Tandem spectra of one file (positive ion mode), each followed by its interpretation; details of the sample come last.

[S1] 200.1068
m/z 79.0544: I = 81 [C6H7+]; 91.0542: I = 389 [C7H7+]; 93.0698: I = 70 [C7H9+]; 96.0443: I = 57 [C5H6NO+]; 100.1120: I = 40; 115.0541: I = 73 [C9H7+ loss of C4H7NO]; 117.0698: I = 537 [C9H9+ loss of C4H5NO]; 129.0697: I = 177 [C10H9+ loss of C3H5NO]; 132.0807: I = 79 [C9H10N+ loss of C4H4O]; 133.1010: I = 38; 141.0697: I = 77 [C11H9+ loss of C2H5NO]; 153.0698: I = 70 [C12H9+ loss of CH5NO]; 155.0854: I = 999 [C12H11+ loss of CH3NO]; 157.1011: I = 214 [C12H13+ loss of HNCO]; 165.0698: I = 128 [C13H9+ loss of H2O + NH3]; 172.0755: I = 44 [C11H10NO+ loss of C2H4]; 183.0803: I = 654 [C13H11O+ loss of NH3]; 200.1066: I = 63 [C13H14NO+ precursor].
Assignment: Composition C13H14NO+; not identified further. Confidence 1.00. RT = 477 s

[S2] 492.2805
m/z 81.0700: I = 771 [C6H9+]; 93.0699: I = 364 [C7H9+]; 95.0492: I = 307 [C6H7O+]; 95.0855: I = 515 [C7H11+]; 99.0804: I = 804 [C6H11O+]; 101.0598: I = 343 [C5H9O2+]; 105.0698: I = 500 [C8H9+]; 107.0855: I = 424 [C8H11+]; 109.0647: I = 311 [C7H9O+]; 109.1012: I = 387 [C8H13+]; 119.0855: I = 497 [C9H11+]; 121.1012: I = 289; 123.0802: I = 336 [C8H11O+]; 131.0855: I = 409 [C10H11+]; 133.1012: I = 438; 135.0806: I = 309 [C9H11O+]; 135.1167: I = 346 [C10H15+]; 145.1010: I = 360 [C11H13+]; 149.0959: I = 282 [C10H13O+]; 151.0753: I = 314 [C9H11O2+]; 157.1013: I = 397 [C12H13+]; 159.1167: I = 627 [C12H15+]; 161.0962: I = 293 [C11H13O+]; 165.0910: I = 359 [C10H13O2+]; 173.1322: I = 369 [C13H17+]; 177.0916: I = 282 [C11H13O2+]; 185.1322: I = 320 [C14H17+]; 187.1120: I = 312 [C13H15O+]; 199.1481: I = 999 [C15H19+]; 203.1417: I = 287; 217.1586: I = 479 [C15H21O+]; 227.1432: I = 494 [C16H19O+]; 245.1535: I = 815 [C16H21O2+]; 277.1799: I = 480; 355.2130: I = 602 [C22H29NO3+•]; 457.2212: I = 557.
Assignment: Composition C23H42NO10+; not identified further. Confidence 0.99. RT = 482 s

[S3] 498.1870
m/z 83.0493: I = 32; 93.0698: I = 36; 95.0491: I = 46 [C6H7O+]; 95.0854: I = 53 [C7H11+]; 99.0440: I = 46 [C5H7O2+]; 107.0854: I = 62 [C8H11+]; 109.0648: I = 50 [C7H9O+]; 109.1012: I = 43 [C8H13+]; 111.0804: I = 34; 119.0853: I = 39; 121.1010: I = 44; 123.0802: I = 52 [C8H11O+]; 133.1010: I = 41; 135.0805: I = 40 [C9H11O+]; 145.1013: I = 41 [C11H13+]; 149.0963: I = 44 [C10H13O+]; 165.0910: I = 37; 269.1290: I = 78 [C16H17N2O2+]; 285.1222: I = 46; 286.1309: I = 45; 287.1385: I = 104 [C16H19N2O3+]; 289.0814: I = 35; 336.1346: I = 37; 350.1508: I = 37; 378.1448: I = 144 [C21H20N3O4+]; 379.1280: I = 47 [C21H19N2O5+]; 380.1606: I = 52 [C21H22N3O4+]; 388.1297: I = 38; 396.1553: I = 999 [C21H22N3O5+]; 406.1392: I = 76 [C22H20N3O5+ loss of C3H8O3]; 422.1691: I = 34; 424.1499: I = 241 [C22H22N3O6+ loss of C3H6O2]; 438.1659: I = 310 [C23H24N3O6+ loss of C2H4O2]; 456.1762: I = 149 [C23H26N3O7+ loss of C2H2O]; 466.1602: I = 297 [C24H24N3O7+ loss of CH4O]; 498.1858: I = 703 [C25H28N3O8+ precursor].
Assignment: Likely formula C25H27N3O8 ([M+H]+, ion C25H28N3O8+). Confidence 0.96. RT = 472 s

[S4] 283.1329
m/z 81.0701: I = 84 [C6H9+]; 85.0649: I = 36 [C5H9O+]; 93.0699: I = 70 [C7H9+]; 95.0491: I = 60 [C6H7O+]; 95.0855: I = 148 [C7H11+]; 105.0699: I = 46 [C8H9+]; 107.0855: I = 56 [C8H11+]; 109.0647: I = 36 [C7H9O+]; 109.1011: I = 70 [C8H13+]; 119.0855: I = 42 [C9H11+]; 121.0647: I = 34 [C8H9O+]; 121.1011: I = 59; 123.0804: I = 98 [C8H11O+]; 125.0961: I = 32 [C8H13O+]; 133.1011: I = 40; 135.0804: I = 32 [C9H11O+]; 145.0648: I = 51 [C10H9O+]; 145.1011: I = 60 [C11H13+]; 147.1167: I = 31 [C11H15+]; 149.0962: I = 34 [C10H13O+]; 157.0648: I = 50 [C11H9O+]; 159.1169: I = 38 [C12H15+]; 161.0596: I = 154 [C10H9O2+]; 163.1121: I = 38 [C11H15O+]; 187.0388: I = 54 [C11H7O3+ loss of C7H12]; 187.1117: I = 33 [C13H15O+ loss of C5H4O2]; 191.1067: I = 43 [C12H15O2+ loss of C6H4O]; 205.1221: I = 57; 219.1377: I = 37; 223.1113: I = 53 [C16H15O+ loss of C2H4O2]; 237.1271: I = 75 [C17H17O+ loss of CH2O2]; 247.1113: I = 71 [C18H15O+ loss of 2 H2O]; 247.1694: I = 40; 265.1180: I = 42; 265.1812: I = 47; 283.1327: I = 999 [C18H19O3+ precursor].
Assignment: Composition C18H19O3+; not identified further. Confidence 0.99. RT = 469 s

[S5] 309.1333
m/z 81.0700: I = 164 [C6H9+]; 85.0649: I = 166 [C5H9O+]; 93.0699: I = 200 [C7H9+]; 95.0855: I = 312 [C7H11+]; 97.0647: I = 183 [C6H9O+]; 99.0440: I = 163 [C5H7O2+]; 107.0855: I = 224 [C8H11+]; 109.1011: I = 259 [C8H13+]; 113.0961: I = 301 [C7H13O+]; 119.0855: I = 215 [C9H11+]; 123.0803: I = 193 [C8H11O+]; 135.0804: I = 165 [C9H11O+]; 155.1066: I = 416 [C9H15O2+]; 161.0963: I = 165 [C11H13O+]; 189.0909: I = 245 [C12H13O2+]; 195.1014: I = 371 [C11H15O3+]; 197.0806: I = 528 [C10H13O4+]; 199.0752: I = 434 [C13H11O2+]; 203.1064: I = 252 [C13H15O2+]; 211.0597: I = 163 [C10H11O5+ loss of C6H10O]; 217.0860: I = 575 [C13H13O3+ loss of C3H8O3]; 221.0809: I = 210 [C12H13O4+ loss of C4H8O2]; 227.0704: I = 235 [C14H11O3+ loss of C2H10O3]; 231.1017: I = 856 [C14H15O3+ loss of C2H6O3]; 241.0857: I = 166 [C15H13O3+ loss of CH8O3]; 247.0962: I = 190 [C14H15O4+ loss of C2H6O2]; 249.1120: I = 211 [C14H17O4+ loss of C2H4O2]; 259.0965: I = 756 [C15H15O4+ loss of CH6O2]; 263.1276: I = 440 [C15H19O4+ loss of CH2O2]; 273.1119: I = 181 [C16H17O4+ loss of 2 H2O]; 273.1846: I = 188; 277.1071: I = 319 [C15H17O5+ loss of CH4O]; 291.1225: I = 999 [C16H19O5+ loss of H2O]; 291.1588: I = 182; 291.1951: I = 397; 309.1300: I = 204 [C16H21O6+ precursor].
Assignment: Likely formula C16H20O6 ([M+H]+, ion C16H21O6+). Confidence 0.83. RT = 472 s.
Structure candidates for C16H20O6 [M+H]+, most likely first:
COC1=C(OC)C(=O)C(CC=C(C)CCC(=O)O)=C(C)C1=O (0.10)
COC1=C(OC)C(=O)C(CCC2(C)CCC(=O)O2)=C(C)C1=O (0.07)
COCC12C(=O)C(OC)=CC(=O)C1CC=C(C)C2CC(=O)O (0.05)
none of these (0.78)

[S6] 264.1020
m/z 91.0542: I = 21 [C7H7+]; 99.0440: I = 44 [C5H7O2+]; 100.0475: I = 23; 107.0491: I = 471 [C7H7O+]; 117.0572: I = 25; 118.0650: I = 132 [C8H8N+]; 119.0492: I = 76 [C8H7O+]; 119.0856: I = 16; 130.0651: I = 513 [C9H8N+]; 143.0728: I = 21; 147.0439: I = 100 [C9H7O2+]; 158.0599: I = 112 [C10H8NO+]; 201.1273: I = 20; 217.0889: I = 21; 218.0963: I = 75 [C16H12N+ loss of CH2O2]; 221.0836: I = 19; 229.1222: I = 37; 234.0911: I = 16; 235.0990: I = 20; 236.1070: I = 376 [C16H14NO+ loss of CO]; 246.0915: I = 171 [C17H12NO+ loss of H2O]; 246.1155: I = 17; 246.1553: I = 32; 247.1328: I = 46; 249.0785: I = 27; 264.1019: I = 999 [C17H14NO2+ precursor].
Assignment: Likely formula C17H13NO2 ([M+H]+, ion C17H14NO2+). Confidence 0.92. RT = 475 s

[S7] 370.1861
m/z 133.1011: I = 31; 136.0617: I = 56; 159.1168: I = 44 [C12H15+]; 161.0961: I = 37; 171.1167: I = 52 [C13H15+]; 187.1116: I = 39; 189.1273: I = 175 [C13H17O+]; 215.1067: I = 117; 233.1172: I = 87 [C14H17O3+]; 243.1015: I = 59 [C15H15O3+]; 261.1121: I = 279 [C15H17O4+]; 279.1227: I = 999 [C15H19O5+ loss of C3H9NO2].
Assignment: Likely formula C18H24O7 ([M+NH4]+, ion C18H28NO7+). Confidence 0.99. RT = 467 s

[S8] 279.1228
m/z 93.0699: I = 61 [C7H9+]; 105.0698: I = 75 [C8H9+]; 107.0855: I = 84 [C8H11+]; 119.0855: I = 114 [C9H11+]; 131.0855: I = 87 [C10H11+]; 133.1011: I = 67; 135.0805: I = 75 [C9H11O+]; 143.0854: I = 110 [C11H11+]; 145.1012: I = 119 [C11H13+]; 147.0804: I = 111 [C10H11O+]; 156.0934: I = 117 [C12H12+•]; 157.1012: I = 84 [C12H13+]; 159.0807: I = 60 [C11H11O+]; 159.1168: I = 555 [C12H15+]; 161.0961: I = 110 [C11H13O+]; 169.1011: I = 90 [C13H13+]; 171.1168: I = 342 [C13H15+]; 173.0960: I = 159 [C12H13O+]; 173.1323: I = 66 [C13H17+]; 174.1039: I = 121 [C12H14O+•]; 187.1117: I = 358 [C13H15O+ loss of C2H4O4]; 189.1273: I = 999 [C13H17O+ loss of C2H2O4]; 191.0700: I = 63 [C11H11O3+ loss of C4H8O2]; 197.0961: I = 85 [C14H13O+ loss of CH6O4]; 199.1107: I = 103 [C14H15O+ loss of CH4O4]; 201.1272: I = 60 [C14H17O+ loss of CH2O4]; 205.1222: I = 70 [C13H17O2+ loss of C2H2O3]; 215.1067: I = 697 [C14H15O2+ loss of CH2O2 + H2O]; 215.1427: I = 64; 219.1377: I = 66; 233.1172: I = 340 [C14H17O3+ loss of CH2O2]; 233.1523: I = 77; 243.1015: I = 197 [C15H15O3+ loss of 2 H2O]; 261.1122: I = 381 [C15H17O4+ loss of H2O]; 261.1482: I = 142; 279.1226: I = 452 [C15H19O5+ precursor].
Assignment: Composition C15H19O5+; not identified further. Confidence 1.00. RT = 466 s

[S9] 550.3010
m/z 80.0497: I = 517 [C5H6N+]; 82.0653: I = 232 [C5H8N+]; 93.0699: I = 97 [C7H9+]; 94.0651: I = 83 [C6H8N+]; 95.0492: I = 98 [C6H7O+]; 95.0856: I = 100 [C7H11+]; 97.0649: I = 77 [C6H9O+]; 107.0858: I = 120 [C8H11+]; 109.0648: I = 115 [C7H9O+]; 111.0439: I = 84 [C6H7O2+]; 119.0854: I = 107 [C9H11+]; 121.1011: I = 84; 123.0804: I = 94 [C8H11O+]; 135.0802: I = 131 [C9H11O+]; 140.0705: I = 399 [C7H10NO2+]; 147.0802: I = 78 [C10H11O+]; 149.0962: I = 80 [C10H13O+]; 159.1167: I = 79 [C12H15+]; 161.0961: I = 84 [C11H13O+]; 163.0753: I = 144 [C10H11O2+]; 163.1119: I = 76 [C11H15O+]; 175.1117: I = 83 [C12H15O+]; 177.0913: I = 89 [C11H13O2+]; 181.0859: I = 148 [C10H13O3+]; 194.1175: I = 103 [C11H16NO2+]; 211.1128: I = 84; 254.1388: I = 99 [C13H20NO4+]; 341.1740: I = 117 [C21H25O4+]; 454.2589: I = 107 [C27H36NO5+ loss of C2H8O4]; 472.2702: I = 235 [C27H38NO6+ loss of C2H6O3]; 497.2577: I = 76; 514.2778: I = 229 [C29H40NO7+ loss of 2 H2O]; 515.2301: I = 76; 515.2708: I = 86; 532.2900: I = 838 [C29H42NO8+ loss of H2O]; 550.3015: I = 999 [C29H44NO9+ precursor].
Assignment: Composition C29H44NO9+; not identified further. Confidence 0.98. RT = 482 s

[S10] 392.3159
m/z 79.0544: I = 42 [C6H7+]; 81.0700: I = 179 [C6H9+]; 86.0601: I = 50 [C4H8NO+]; 87.0441: I = 118 [C4H7O2+]; 91.0543: I = 62 [C7H7+]; 93.0699: I = 125 [C7H9+]; 95.0491: I = 39 [C6H7O+]; 95.0855: I = 292 [C7H11+]; 104.0705: I = 579 [C4H10NO2+]; 105.0698: I = 225 [C8H9+]; 107.0855: I = 238 [C8H11+]; 109.0648: I = 33 [C7H9O+]; 109.1012: I = 243 [C8H13+]; 116.0706: I = 40 [C5H10NO2+]; 119.0855: I = 180 [C9H11+]; 121.1011: I = 117; 123.1168: I = 75 [C9H15+]; 133.1011: I = 187; 135.1166: I = 44 [C10H15+]; 145.1009: I = 36 [C11H13+]; 147.1167: I = 395 [C11H15+]; 149.0233: I = 84 [C8H5O3+]; 150.0266: I = 42; 161.1324: I = 107 [C12H17+]; 170.1173: I = 33 [C9H16NO2+]; 172.1331: I = 750 [C9H18NO2+]; 175.1480: I = 38 [C13H19+]; 203.1793: I = 79 [C15H23+]; 297.1481: I = 32; 311.1637: I = 44; 329.1746: I = 63; 339.1951: I = 39; 357.1693: I = 114; 357.2066: I = 57; 375.1801: I = 99; 392.3161: I = 999 [C24H42NO3+ precursor].
Assignment: Composition C24H42NO3+; not identified further. Confidence 1.00. RT = 485 s

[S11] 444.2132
m/z 100.0393: I = 33; 135.0803: I = 54 [C9H11O+]; 147.0804: I = 40; 161.0961: I = 64 [C11H13O+]; 173.0961: I = 176 [C12H13O+]; 234.1125: I = 999 [C13H16NO3+]; 427.1852: I = 303 [C23H27N2O6+ loss of NH3].
Assignment: Composition C23H30N3O6+; not identified further. Confidence 1.00. RT = 488 s

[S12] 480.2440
m/z 81.0700: I = 30; 83.0493: I = 999 [C5H7O+]; 87.0441: I = 644 [C4H7O2+]; 93.0698: I = 30; 95.0856: I = 37; 101.0597: I = 361 [C5H9O2+]; 105.0546: I = 146 [C4H9O3+]; 107.0856: I = 39; 109.0648: I = 35; 109.1013: I = 35; 119.0853: I = 34; 121.1011: I = 42; 123.0804: I = 31; 133.1008: I = 37; 145.1012: I = 32; 155.0702: I = 956 [C8H11O3+]; 159.1169: I = 32; 165.0908: I = 31; 169.0859: I = 505 [C9H13O3+]; 173.0809: I = 363 [C8H13O4+]; 187.0965: I = 150 [C9H15O4+]; 191.0912: I = 179 [C8H15O5+]; 205.1069: I = 49 [C9H17O5+]; 241.1054: I = 44; 255.1216: I = 92 [C13H19O5+]; 259.1172: I = 143 [C12H19O6+]; 273.1330: I = 218 [C13H21O6+]; 277.1280: I = 82 [C12H21O7+]; 291.1440: I = 100 [C13H23O7+]; 359.1705: I = 66 [C17H27O8+]; 377.1794: I = 41 [C17H29O9+]; 399.2201: I = 34; 427.2116: I = 46; 445.1812: I = 35; 445.2284: I = 43; 463.2307: I = 35.
Assignment: Likely formula C21H34O11 ([M+NH4]+, ion C21H38NO11+). Confidence 1.00. RT = 471 s

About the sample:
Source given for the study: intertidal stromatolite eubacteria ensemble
Acquired on: Q Exactive
Sample: site: S8; material: pool water (dissolved organic matter); method: C18 reverse phase, positive ESI, Q Exactive; setting: stromatolite barrage pool; extract: methanol (100%)
Data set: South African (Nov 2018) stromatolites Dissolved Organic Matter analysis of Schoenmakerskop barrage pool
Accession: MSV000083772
